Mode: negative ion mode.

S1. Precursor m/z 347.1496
m/z: 347.1497 rel: 45 assignment: C19H23O6- precursor
m/z: 303.1602 rel: 56 assignment: C18H23O4-
m/z: 285.1497 rel: 7 assignment: C18H21O3-
m/z: 202.0788 rel: 7
m/z: 153.0193 rel: 23 assignment: C7H5O4-
m/z: 152.0116 rel: 100 assignment: C7H4O4-•
m/z: 109.0296 rel: 37 assignment: C6H5O2-
m/z: 108.0218 rel: 19 assignment: C6H4O2-•
Result: Best ion formula, uncertain: C19H23O6-. Estimated probability 0.83.

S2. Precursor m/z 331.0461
m/z: 331.0461 rel: 100 assignment: C16H11O8- precursor
m/z: 316.0221 rel: 5 assignment: C15H8O8-•
m/z: 299.0196 rel: 37
m/z: 271.0246 rel: 4
m/z: 202.0788 rel: 2
Result: The ion is C16H11O8-. Estimated probability 1.00.

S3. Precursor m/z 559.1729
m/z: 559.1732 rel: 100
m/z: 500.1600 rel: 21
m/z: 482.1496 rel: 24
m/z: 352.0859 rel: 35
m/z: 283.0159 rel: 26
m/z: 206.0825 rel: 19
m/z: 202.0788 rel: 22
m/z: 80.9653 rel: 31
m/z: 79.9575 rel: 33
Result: No annotation.
